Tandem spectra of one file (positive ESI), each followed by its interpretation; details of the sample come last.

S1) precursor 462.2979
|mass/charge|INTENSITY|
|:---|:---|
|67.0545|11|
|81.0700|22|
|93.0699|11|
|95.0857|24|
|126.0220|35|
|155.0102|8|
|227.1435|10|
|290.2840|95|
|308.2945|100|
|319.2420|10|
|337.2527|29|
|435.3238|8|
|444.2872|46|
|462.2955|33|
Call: Ion formula probably C23H45NO6P+. This ion alone may not settle the call. Estimated probability 0.82. Retention 6.1 min.
Fragment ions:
67.0545 C5H7+
81.0700 C6H9+
93.0699 C7H9+
95.0857 C7H11+
155.0102 C3H8O5P+
227.1435 C16H19O+
290.2840 C20H36N+
308.2945 C20H38NO+
444.2872 C23H43NO5P+ (H2O lost)
462.2955 C23H45NO6P+ precursor

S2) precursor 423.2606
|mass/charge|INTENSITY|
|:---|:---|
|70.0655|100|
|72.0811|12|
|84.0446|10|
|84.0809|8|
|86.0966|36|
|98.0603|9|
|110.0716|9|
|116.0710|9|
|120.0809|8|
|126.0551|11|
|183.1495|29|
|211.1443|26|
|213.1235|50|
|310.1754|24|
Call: Ion C21H35N4O5+, likely [M+H]+ of C21H34N4O5; structure open. Estimated probability 0.99. Retention 1.7 min.
Fragment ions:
70.0655 C4H8N+
72.0811 C4H10N+
84.0446 C4H6NO+
84.0809 C5H10N+
86.0966 C5H12N+
98.0603 C5H8NO+
110.0716 C5H8N3+
116.0710 C5H10NO2+
120.0809 C8H10N+
126.0551 C6H8NO2+
183.1495 C10H19N2O+
211.1443 C11H19N2O2+
213.1235 C10H17N2O3+
310.1754 C15H24N3O4+
Structure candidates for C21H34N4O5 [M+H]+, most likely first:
CC(C)CC(N)C(=O)N1CCCC1C(=O)N1CCCC1C(=O)N1CCCC1C(=O)O (in silico) (0.12)
CCC(C)C(N)C(=O)N1CCCC1C(=O)N1CCCC1C(=O)N1CCCC1C(=O)O (in silico) (0.09)
other (0.79)

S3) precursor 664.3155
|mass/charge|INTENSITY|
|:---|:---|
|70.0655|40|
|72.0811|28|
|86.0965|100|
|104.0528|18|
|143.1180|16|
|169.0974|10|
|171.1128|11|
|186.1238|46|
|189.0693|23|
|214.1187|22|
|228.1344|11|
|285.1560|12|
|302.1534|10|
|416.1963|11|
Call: Ion C27H50N7O8S2+, likely [M+H]+ of C27H49N7O8S2; structure open. Class: Carboxylic acids and derivatives. Estimated probability 0.90. Retention 3.1 min.
Fragment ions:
70.0655 C4H8N+
72.0811 C4H10N+
86.0965 C5H12N+
104.0528 C4H10NS+
143.1180 C7H15N2O+
169.0974 C8H13N2O2+
171.1128 C8H15N2O2+
186.1238 C8H16N3O2+
214.1187 C9H16N3O3+
228.1344 C10H18N3O3+
285.1560 C12H21N4O4+
416.1963 C17H30N5O5S+
Structure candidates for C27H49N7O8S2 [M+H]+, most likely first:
CCC(C)C(NC(=O)CNC(=O)C(N)CCSC)C(=O)NC(CC(N)=O)C(=O)NC(C(=O)NC(CCSC)C(=O)O)C(C)C (in silico) (0.12)
other (0.88)

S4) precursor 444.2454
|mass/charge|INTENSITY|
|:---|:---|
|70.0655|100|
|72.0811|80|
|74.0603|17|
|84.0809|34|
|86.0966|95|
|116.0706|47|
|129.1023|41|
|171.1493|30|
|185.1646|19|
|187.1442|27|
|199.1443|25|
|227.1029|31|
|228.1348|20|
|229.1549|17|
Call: Ion C19H34N5O7+, likely [M+H]+ of C19H33N5O7; structure open. Estimated probability 0.93. Retention 1.1 min.
Fragment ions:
70.0655 C4H8N+
72.0811 C4H10N+
74.0603 C3H8NO+
84.0809 C5H10N+
86.0966 C5H12N+
116.0706 C5H10NO2+
171.1493 C9H19N2O+
185.1646 C10H21N2O+
187.1442 C9H19N2O2+
199.1443 C10H19N2O2+
227.1029 C10H15N2O4+
228.1348 C10H18N3O3+
229.1549 C11H21N2O3+

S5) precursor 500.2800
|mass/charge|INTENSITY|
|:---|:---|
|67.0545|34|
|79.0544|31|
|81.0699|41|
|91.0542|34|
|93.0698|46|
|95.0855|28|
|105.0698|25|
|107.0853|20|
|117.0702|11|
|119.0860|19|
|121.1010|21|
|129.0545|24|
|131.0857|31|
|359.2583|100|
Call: Composition C25H43NO7P+; not identified further. Class: Glycerophospholipids. Estimated probability 1.00. Retention 5.6 min.
Fragment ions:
67.0545 C5H7+
79.0544 C6H7+
81.0699 C6H9+
91.0542 C7H7+
93.0698 C7H9+
95.0855 C7H11+
105.0698 C8H9+
107.0853 C8H11+
117.0702 C9H9+
119.0860 C9H11+
121.1010 C9H13+
129.0545 C6H9O3+
131.0857 C10H11+
359.2583 C23H35O3+

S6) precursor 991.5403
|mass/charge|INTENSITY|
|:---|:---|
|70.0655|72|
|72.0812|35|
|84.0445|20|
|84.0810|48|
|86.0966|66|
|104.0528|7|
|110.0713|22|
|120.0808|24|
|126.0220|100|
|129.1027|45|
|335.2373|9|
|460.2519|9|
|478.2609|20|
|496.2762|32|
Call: Composition C52H83N2O12S2+; not identified further. Class: Steroids and steroid derivatives. This ion alone may not settle the call. Estimated probability 0.93. Retention 3.9 min.
Fragment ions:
70.0655 C4H8N+
72.0812 C4H10N+
84.0445 C4H6NO+
84.0810 C5H10N+
86.0966 C5H12N+
104.0528 C4H10NS+
120.0808 C8H10N+
126.0220 C2H8NO3S+
460.2519 C26H38NO4S+

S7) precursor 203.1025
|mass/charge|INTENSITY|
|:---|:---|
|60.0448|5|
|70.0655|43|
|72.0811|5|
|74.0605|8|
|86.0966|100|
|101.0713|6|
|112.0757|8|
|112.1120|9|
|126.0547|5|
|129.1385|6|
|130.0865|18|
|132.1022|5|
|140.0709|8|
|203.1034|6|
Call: Composition C8H15N2O4+; not identified further. Estimated probability 0.99. Retention 1.4 min.
Fragment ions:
60.0448 C2H6NO+
70.0655 C4H8N+
72.0811 C4H10N+
74.0605 C3H8NO+
86.0966 C5H12N+
101.0713 C4H9N2O+
112.0757 C6H10NO+ (C2H5NO3 lost)
112.1120 C7H14N+ (CHNO4 lost)
126.0547 C6H8NO2+ (C2H7NO2 lost)
130.0865 C6H12NO2+ (C2H3NO2 lost)
132.1022 C6H14NO2+ (C2HNO2 lost)
140.0709 C7H10NO2+ (CH5NO2 lost)
203.1034 C8H15N2O4+ precursor

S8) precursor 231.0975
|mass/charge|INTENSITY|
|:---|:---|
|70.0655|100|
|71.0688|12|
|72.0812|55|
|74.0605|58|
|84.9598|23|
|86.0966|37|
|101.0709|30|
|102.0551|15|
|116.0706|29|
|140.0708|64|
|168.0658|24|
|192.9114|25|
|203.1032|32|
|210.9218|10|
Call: Composition C9H15N2O5+; not identified further. Estimated probability 0.99. Retention 1.5 min.
Fragment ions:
70.0655 C4H8N+
72.0812 C4H10N+
74.0605 C3H8NO+
86.0966 C5H12N+
101.0709 C4H9N2O+
102.0551 C4H8NO2+
116.0706 C5H10NO2+
140.0708 C7H10NO2+ (C2H5NO3 lost)
168.0658 C8H10NO3+ (CH5NO2 lost)
203.1032 C8H15N2O4+ (CO lost)

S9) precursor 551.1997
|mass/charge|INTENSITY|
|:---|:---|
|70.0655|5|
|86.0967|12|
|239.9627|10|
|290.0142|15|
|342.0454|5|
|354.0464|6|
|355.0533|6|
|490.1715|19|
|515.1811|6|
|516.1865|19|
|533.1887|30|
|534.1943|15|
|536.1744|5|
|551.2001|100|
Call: Formula C27H32N2O9 ([M+Na]+), rings plus double bonds: 13. No structure assigned. Retention 4.1 min.
Fragment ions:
70.0655 C4H8N+
86.0967 C5H12N+
290.0142 C10H7N2NaO7+•
342.0454 C14H11N2NaO7+•
354.0464 C15H11N2NaO7+•
355.0533 C15H12N2NaO7+
490.1715 C25H27N2NaO7+•
533.1887 C27H30N2NaO8+ (H2O lost)
551.2001 C27H32N2NaO9+ precursor

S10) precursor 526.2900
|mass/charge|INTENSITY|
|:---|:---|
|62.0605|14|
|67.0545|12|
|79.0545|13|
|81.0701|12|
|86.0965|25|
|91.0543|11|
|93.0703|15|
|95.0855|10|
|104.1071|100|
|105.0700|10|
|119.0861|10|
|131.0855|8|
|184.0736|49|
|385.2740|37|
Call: Composition C25H46NNaO7P+; not identified further. Class: Glycerophospholipids. This ion alone may not settle the call. Estimated probability 0.98. Retention 6.2 min.
Fragment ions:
62.0605 C2H8NO+
67.0545 C5H7+
79.0545 C6H7+
81.0701 C6H9+
86.0965 C5H12N+
91.0543 C7H7+
93.0703 C7H9+
95.0855 C7H11+
104.1071 C5H14NO+
105.0700 C8H9+
119.0861 C9H11+
131.0855 C10H11+

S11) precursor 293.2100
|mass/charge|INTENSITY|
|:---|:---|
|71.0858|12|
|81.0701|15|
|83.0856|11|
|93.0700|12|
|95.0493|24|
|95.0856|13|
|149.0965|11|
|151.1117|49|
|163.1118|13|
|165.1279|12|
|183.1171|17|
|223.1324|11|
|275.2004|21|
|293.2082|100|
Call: Not annotated. Retention 4.3 min.

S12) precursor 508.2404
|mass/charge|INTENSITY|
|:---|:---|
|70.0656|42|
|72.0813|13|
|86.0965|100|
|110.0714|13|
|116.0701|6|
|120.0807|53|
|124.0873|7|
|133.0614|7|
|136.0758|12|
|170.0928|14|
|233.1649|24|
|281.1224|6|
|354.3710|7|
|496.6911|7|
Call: Ion C23H34N5O8+, likely [M+H]+ of C23H33N5O8; structure open. Class: Polypeptides. Estimated probability 0.95. Retention 1.4 min.
Fragment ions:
70.0656 C4H8N+
72.0813 C4H10N+
86.0965 C5H12N+
110.0714 C5H8N3+
116.0701 C5H10NO2+
120.0807 C8H10N+
124.0873 C6H10N3+
133.0614 C4H9N2O3+
136.0758 C8H10NO+
170.0928 C7H12N3O2+
233.1649 C14H21N2O+
281.1224 C11H21O8+
Structure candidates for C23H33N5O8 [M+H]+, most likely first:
CC(C)CC(N)C(=O)NC(Cc1ccccc1)C(=O)NC(CC(=O)O)C(=O)NC(CC(N)=O)C(=O)O (in silico) (0.11)
other (0.89)

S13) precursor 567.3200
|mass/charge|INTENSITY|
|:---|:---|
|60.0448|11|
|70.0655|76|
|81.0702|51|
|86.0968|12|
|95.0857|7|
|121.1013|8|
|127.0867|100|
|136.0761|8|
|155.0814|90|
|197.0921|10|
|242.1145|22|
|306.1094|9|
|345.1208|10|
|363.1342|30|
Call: Ion C28H47N4O6S+, likely [M+H]+ of C28H46N4O6S; structure open. Estimated probability 0.91. Retention 5.1 min.
Fragment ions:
60.0448 C2H6NO+
70.0655 C4H8N+
81.0702 C6H9+
86.0968 C5H12N+
95.0857 C7H11+
121.1013 C9H13+
127.0867 C6H11N2O+
136.0761 C8H10NO+
155.0814 C7H11N2O2+
197.0921 C9H13N2O3+
242.1145 C10H16N3O4+
306.1094 C14H16N3O5+
363.1342 C13H23N4O6S+
Structure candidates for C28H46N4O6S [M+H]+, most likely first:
CC(C)=CCCC(C)=CCCC(C)=CCSCC(NC(=O)C(CO)NC(=O)C1CCCN1C(=O)CN)C(=O)O (in silico) (0.18)
other (0.82)

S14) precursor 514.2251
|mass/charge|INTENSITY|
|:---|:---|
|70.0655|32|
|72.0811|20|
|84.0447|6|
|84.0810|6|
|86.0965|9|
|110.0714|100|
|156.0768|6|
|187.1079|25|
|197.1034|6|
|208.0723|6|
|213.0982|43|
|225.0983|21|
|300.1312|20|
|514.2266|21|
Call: Ion C20H32N7O9+, likely [M+H]+ of C20H31N7O9; structure open. Class: Polypeptides. Estimated probability 0.96. Retention 1.4 min.
Fragment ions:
70.0655 C4H8N+
72.0811 C4H10N+
84.0447 C4H6NO+
84.0810 C5H10N+
86.0965 C5H12N+
110.0714 C5H8N3+
156.0768 C6H10N3O2+
187.1079 C8H15N2O3+
197.1034 C8H13N4O2+
208.0723 C9H10N3O3+
213.0982 C8H13N4O3+
225.0983 C9H13N4O3+
300.1312 C11H18N5O5+
514.2266 C20H32N7O9+ precursor
Structure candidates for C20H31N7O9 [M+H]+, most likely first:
CC(C)C(NC(=O)C(N)CC(=O)O)C(=O)NC(CO)C(=O)NC(Cc1cnc[nH]1)C(=O)NCC(=O)O (in silico) (0.21)
other (0.79)

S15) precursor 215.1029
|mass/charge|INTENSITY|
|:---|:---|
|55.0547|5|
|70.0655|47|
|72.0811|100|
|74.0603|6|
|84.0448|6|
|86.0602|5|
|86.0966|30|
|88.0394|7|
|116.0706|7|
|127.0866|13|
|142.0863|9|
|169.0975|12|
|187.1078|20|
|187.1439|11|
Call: Composition C9H15N2O4+; not identified further. Class: Carboxylic acids and derivatives. Estimated probability 0.99. Retention 1.0 min.
Fragment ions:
55.0547 C4H7+
70.0655 C4H8N+
72.0811 C4H10N+
74.0603 C3H8NO+
84.0448 C4H6NO+
86.0602 C4H8NO+
86.0966 C5H12N+
88.0394 C3H6NO2+
116.0706 C5H10NO2+ (C4H5NO2 lost)
127.0866 C6H11N2O+ (C3H4O3 lost)
142.0863 C7H12NO2+ (C2H3NO2 lost)
169.0975 C8H13N2O2+ (CH2O2 lost)
187.1078 C8H15N2O3+ (CO lost)

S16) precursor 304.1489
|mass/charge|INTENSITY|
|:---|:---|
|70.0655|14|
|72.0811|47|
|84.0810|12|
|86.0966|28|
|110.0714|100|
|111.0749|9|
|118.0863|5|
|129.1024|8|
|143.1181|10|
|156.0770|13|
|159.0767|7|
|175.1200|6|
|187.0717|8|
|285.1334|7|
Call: Ion C12H22N3O6+, likely [M+H]+ of C12H21N3O6; structure open. Estimated probability 0.97. Retention 0.4 min.
Fragment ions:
70.0655 C4H8N+
72.0811 C4H10N+
84.0810 C5H10N+
86.0966 C5H12N+
110.0714 C5H8N3+
118.0863 C5H12NO2+
143.1181 C7H15N2O+
156.0770 C6H10N3O2+
159.0767 C6H11N2O3+
187.0717 C7H11N2O4+

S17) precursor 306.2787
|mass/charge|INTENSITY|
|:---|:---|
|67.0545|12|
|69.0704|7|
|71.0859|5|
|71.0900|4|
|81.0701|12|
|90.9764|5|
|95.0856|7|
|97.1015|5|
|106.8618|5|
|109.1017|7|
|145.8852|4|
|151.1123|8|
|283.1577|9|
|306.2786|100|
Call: Composition C20H36NO+; not identified further. Estimated probability 0.99. Retention 6.9 min.
Fragment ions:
67.0545 C5H7+
69.0704 C5H9+
71.0859 C5H11+
81.0701 C6H9+
95.0856 C7H11+
97.1015 C7H13+
109.1017 C8H13+
151.1123 C10H15O+
306.2786 C20H36NO+ precursor

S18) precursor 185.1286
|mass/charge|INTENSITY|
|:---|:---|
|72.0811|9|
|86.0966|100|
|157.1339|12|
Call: Composition C9H17N2O2+; not identified further. Class: Carboxylic acids and derivatives. Estimated probability 1.00. Retention 1.8 min.
Fragment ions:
72.0811 C4H10N+
86.0966 C5H12N+ (C4H5NO2 lost)
157.1339 C8H17N2O+ (CO lost)

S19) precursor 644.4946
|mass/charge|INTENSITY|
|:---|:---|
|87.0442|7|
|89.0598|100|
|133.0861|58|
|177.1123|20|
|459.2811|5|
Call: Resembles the [M+NH4]+ spectrum of Polidocanol (CCCCCCCCCCCCOCCOCCOCCOCCOCCOCCOCCOCCOCCO, m/z 600.4681); the precursor differs by +C2H4O. Ion C32H70NO11+, neutral C32H66O11. The formula is firmer than the structure. Retention 6.9 min.
Fragment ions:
87.0442 C4H7O2+
89.0598 C4H9O2+
133.0861 C6H13O3+
177.1123 C8H17O4+
459.2811 C20H43O11+

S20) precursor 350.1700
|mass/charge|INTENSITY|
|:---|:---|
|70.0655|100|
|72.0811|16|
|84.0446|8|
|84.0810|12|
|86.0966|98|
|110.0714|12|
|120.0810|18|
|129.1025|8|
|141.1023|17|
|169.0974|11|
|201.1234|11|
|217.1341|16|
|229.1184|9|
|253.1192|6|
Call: Ion C17H24N3O5+, likely [M+H]+ of C17H23N3O5; structure open. Estimated probability 0.92. Retention 0.6 min.
Fragment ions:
70.0655 C4H8N+
72.0811 C4H10N+
84.0446 C4H6NO+
84.0810 C5H10N+
86.0966 C5H12N+
110.0714 C5H8N3+
120.0810 C8H10N+
141.1023 C7H13N2O+
169.0974 C8H13N2O2+
201.1234 C9H17N2O3+
217.1341 C13H17N2O+
229.1184 C10H17N2O4+
253.1192 C12H17N2O4+ (C5H7NO lost)
Structure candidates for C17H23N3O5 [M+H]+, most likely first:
Ala-Pro-Tyr, CC(N)C(=O)N1CCCC1C(=O)NC(Cc1ccc(O)cc1)C(=O)O (0.10)
other (0.90)

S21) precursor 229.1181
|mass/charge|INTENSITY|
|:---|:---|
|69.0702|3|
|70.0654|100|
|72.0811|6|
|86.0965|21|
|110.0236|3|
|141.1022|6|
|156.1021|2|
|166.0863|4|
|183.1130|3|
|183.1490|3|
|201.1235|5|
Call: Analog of H-Pro-Val-OH (CC(C)C(NC(=O)C1CCCN1)C(=O)O); mass difference +13.9793, +O -H2. So [M+H]+ of C10H16N2O4. Treat the relationship as a lead only. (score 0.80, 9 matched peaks). Retention 0.5 min.
Fragment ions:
69.0702 C5H9+
70.0654 C4H8N+
72.0811 C4H10N+
86.0965 C5H12N+
183.1130 C9H15N2O2+ (CH2O2 lost)
201.1235 C9H17N2O3+ (CO lost)

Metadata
Organism or sample type: Mus musculus
MS platform: Q Exactive
Extract: methanol-water (1:1)
Method: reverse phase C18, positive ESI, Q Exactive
Material: jejunum
Data set: ABX 3D Mouse Plates 1-16
